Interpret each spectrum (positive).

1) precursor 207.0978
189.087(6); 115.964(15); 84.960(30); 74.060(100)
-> Likely formula C7H14N2O5 ([M+H]+, ion C7H15N2O5+). Likely class: Carboxylic acids and derivatives. Observed at 184 s.
Peak formulas, by exact mass: 74.060: C3H8NO+; 189.087: C7H13N2O4+ (loss of H2O)

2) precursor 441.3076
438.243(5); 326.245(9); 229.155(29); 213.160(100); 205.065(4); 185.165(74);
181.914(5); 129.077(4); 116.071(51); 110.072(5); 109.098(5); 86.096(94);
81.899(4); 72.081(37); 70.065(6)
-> Likely formula C22H40N4O5 ([M+H]+, ion C22H41N4O5+). Observed at 187 s.
Peak formulas, by exact mass: 70.065: C4H8N+; 72.081: C4H10N+; 86.096: C5H12N+; 110.072: C5H8N3+; 116.071: C5H10NO2+; 129.077: C4H9N4O+; 185.165: C10H21N2O+; 205.065: C15H9O+; 213.160: C11H21N2O2+; 229.155: C11H21N2O3+

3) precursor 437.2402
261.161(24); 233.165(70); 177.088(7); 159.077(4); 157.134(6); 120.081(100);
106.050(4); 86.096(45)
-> Likely formula C21H32N4O6 ([M+H]+, ion C21H33N4O6+). Likely class: Polypeptides. Observed at 135 s.
Peak formulas, by exact mass: 86.096: C5H12N+; 106.050: C3H8NO3+; 120.081: C8H10N+; 157.134: C8H17N2O+; 159.077: C6H11N2O3+; 177.088: C6H13N2O4+; 233.165: C14H21N2O+; 261.161: C15H21N2O2+
Ranked candidates for C21H32N4O6 [M+H]+: CC(C)CC(NC(=O)C(N)Cc1ccccc1)C(=O)NC(C)C(=O)NC(CO)C(=O)O (in silico): 13%; CCC(C)C(NC(=O)C(N)Cc1ccccc1)C(=O)NC(C)C(=O)NC(CO)C(=O)O (in silico): 4%; none of these: 83%

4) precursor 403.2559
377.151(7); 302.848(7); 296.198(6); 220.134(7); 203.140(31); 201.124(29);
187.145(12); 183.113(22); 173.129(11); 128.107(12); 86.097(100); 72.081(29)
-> Likely formula C18H34N4O6 ([M+H]+, ion C18H35N4O6+). Likely class: Polypeptides. Observed at 128 s.
Peak formulas, by exact mass: 72.081: C4H10N+; 86.097: C5H12N+; 128.107: C7H14NO+; 173.129: C8H17N2O2+; 183.113: C9H15N2O2+; 187.145: C9H19N2O2+; 201.124: C9H17N2O3+; 220.134: C13H18NO2+; 296.198: C15H26N3O3+

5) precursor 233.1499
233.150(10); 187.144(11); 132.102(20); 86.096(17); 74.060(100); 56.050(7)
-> The ion is C10H21N2O4+. Likely class: Carboxylic acids and derivatives. Observed at 179 s.
Peak formulas, by exact mass: 56.050: C3H6N+; 74.060: C3H8NO+; 86.096: C5H12N+; 132.102: C6H14NO2+; 187.144: C9H19N2O2+ (loss of CH2O2); 233.150: C10H21N2O4+ precursor

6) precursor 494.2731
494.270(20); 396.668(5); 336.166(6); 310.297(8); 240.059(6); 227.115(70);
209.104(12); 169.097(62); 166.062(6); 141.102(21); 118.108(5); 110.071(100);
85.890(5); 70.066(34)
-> Likely formula C22H35N7O6 ([M+H]+, ion C22H36N7O6+). Likely class: Polypeptides. Observed at 144 s.
Peak formulas, by exact mass: 70.066: C4H8N+; 110.071: C5H8N3+; 141.102: C7H13N2O+; 169.097: C8H13N2O2+; 209.104: C9H13N4O2+; 227.115: C9H15N4O3+; 336.166: C15H22N5O4+; 494.270: C22H36N7O6+ precursor

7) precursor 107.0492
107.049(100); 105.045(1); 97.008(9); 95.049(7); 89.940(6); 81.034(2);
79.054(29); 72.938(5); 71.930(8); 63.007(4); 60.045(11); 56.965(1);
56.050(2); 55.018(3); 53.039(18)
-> The ion is C7H7O+. May be an in-source fragment. Observed at 19 s.
Peak formulas, by exact mass: 53.039: C4H5+ (loss of C3H2O); 55.018: C3H3O+ (loss of C4H4); 79.054: C6H7+ (loss of CO); 81.034: C5H5O+ (loss of C2H2)

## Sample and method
Sample origin: Mus musculus
Instrument: Q Exactive
Study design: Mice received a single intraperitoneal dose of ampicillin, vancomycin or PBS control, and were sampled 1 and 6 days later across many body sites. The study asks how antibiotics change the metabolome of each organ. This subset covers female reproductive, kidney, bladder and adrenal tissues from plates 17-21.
This injection: extract: methanol-water (1:1); material: adrenal gland; method: C18 reverse phase, positive ESI, Q Exactive; sex: female
Project: ABX 3D Mouse Plates 17-21
Tags: Antibiotics, mouse models
